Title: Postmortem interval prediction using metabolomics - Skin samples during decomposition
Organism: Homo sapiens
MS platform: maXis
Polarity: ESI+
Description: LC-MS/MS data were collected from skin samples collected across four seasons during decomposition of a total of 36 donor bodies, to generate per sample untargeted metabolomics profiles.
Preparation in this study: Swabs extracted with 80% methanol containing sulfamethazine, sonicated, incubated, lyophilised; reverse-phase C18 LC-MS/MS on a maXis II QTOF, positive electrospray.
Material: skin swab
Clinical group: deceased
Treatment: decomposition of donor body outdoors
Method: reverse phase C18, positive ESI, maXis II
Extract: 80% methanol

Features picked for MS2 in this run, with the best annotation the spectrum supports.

{"spectrumId": 1, "rtSeconds": 83, "pepmass": 143.1065, "charge": "1+", "mz_array": [83.0463, 83.0817, 96.0841, 97.0915, 98.0783, 107.0869, 125.0964, 126.0754, 131.9689, 143.1073], "intensity_array": [2, 2, 2, 7, 2, 22, 54, 4, 5, 100], "annotation": ["", "", "", "", "", "C8H11+ loss of 2 H2O", "C8H13O+ loss of H2O", "", "", "C8H15O2+ precursor"]}
Ion C8H15O2+, likely [M+H]+ of C8H14O2; structure open. Confidence 0.90.
Structure candidates for C8H14O2 [M+H]+, most likely first: gamma-Octanolactone, CCCCC1CCC(=O)O1, p=0.18; Cyclohexyl acetate, CC(=O)OC1CCCCC1, p=0.15; hex-2-enyl acetate, CCCC=CCOC(C)=O, p=0.08; Octane-2,3-dione, CCCCCC(=O)C(C)=O, p=0.08; none of these, p=0.51

{"spectrumId": 2, "rtSeconds": 147, "pepmass": 163.0746, "charge": "1+", "mz_array": [105.0349, 131.0485, 163.0767], "intensity_array": [30, 8, 100], "annotation": ["C7H5O+ loss of C3H6O", "C9H7O+ loss of CH4O", "C10H11O2+ precursor"]}
The ion is C10H11O2+. Confidence 0.99.

{"spectrumId": 3, "rtSeconds": 177, "pepmass": 227.1642, "charge": "1+", "mz_array": [99.0445, 99.0790, 105.0630, 109.1002, 110.1083, 119.0592, 123.0788, 125.1015, 127.0773, 127.1101, 128.1201, 129.0948, 149.0618, 149.1293, 150.1399, 151.1119, 167.1370, 169.1236, 173.1345, 183.0910, 191.1422, 208.1368, 209.1544, 210.1142, 210.1542, 211.0974, 220.9893, 227.1620], "intensity_array": [7, 4, 5, 31, 5, 3, 12, 7, 5, 90, 8, 7, 3, 13, 6, 18, 10, 8, 4, 6, 12, 3, 81, 4, 12, 3, 3, 100], "annotation": ["C5H7O2+ loss of C8H16O", "C6H11O+ loss of C7H12O2", "", "C8H13+ loss of C5H10O3", "", "", "C8H11O+ loss of C5H12O2", "", "", "C8H15O+ loss of C5H8O2", "", "", "", "", "", "C10H15O+ loss of C3H8O2", "", "C10H17O2+ loss of C3H6O", "C13H17+ loss of 3 H2O", "", "C13H19O+ loss of 2 H2O", "", "C13H21O2+ loss of H2O", "", "", "", "", "C13H23O3+ precursor"]}
The ion is C13H23O3+. Confidence 1.00.

{"spectrumId": 4, "rtSeconds": 178, "pepmass": 227.1634, "charge": "1+", "mz_array": [85.0650, 95.0819, 99.0418, 99.0752, 105.0366, 105.0749, 107.0878, 109.1007, 110.1021, 123.0571, 123.0783, 125.0986, 127.1125, 128.1167, 133.1017, 151.1109, 153.0893, 167.0712, 167.1359, 168.1446, 169.1208, 173.1374, 191.1479, 192.1499, 209.0586, 209.1516, 210.1598, 227.1636], "intensity_array": [3, 3, 7, 4, 2, 3, 2, 34, 4, 3, 9, 9, 73, 3, 2, 13, 6, 2, 4, 3, 11, 4, 19, 5, 3, 84, 18, 100], "annotation": ["", "", "", "", "", "", "", "C8H13+ loss of C5H10O3", "", "", "", "", "C8H15O+ loss of C5H8O2", "", "", "C10H15O+ loss of C3H8O2", "", "", "", "", "C10H17O2+ loss of C3H6O", "", "", "", "", "C13H21O2+ loss of H2O", "", "C13H23O3+ precursor"]}
Ion C13H23O3+, likely [M+H]+ of C13H22O3; structure open. Confidence 0.93.

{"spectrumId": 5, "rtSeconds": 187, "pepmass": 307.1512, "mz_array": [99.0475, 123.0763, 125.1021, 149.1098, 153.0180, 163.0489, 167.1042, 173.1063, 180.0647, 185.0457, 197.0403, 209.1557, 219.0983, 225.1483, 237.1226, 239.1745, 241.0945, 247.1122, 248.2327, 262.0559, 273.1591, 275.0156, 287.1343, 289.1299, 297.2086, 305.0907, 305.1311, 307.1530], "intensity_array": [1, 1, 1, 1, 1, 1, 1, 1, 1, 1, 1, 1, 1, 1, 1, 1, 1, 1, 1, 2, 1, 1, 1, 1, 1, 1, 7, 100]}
No confident match or formula.
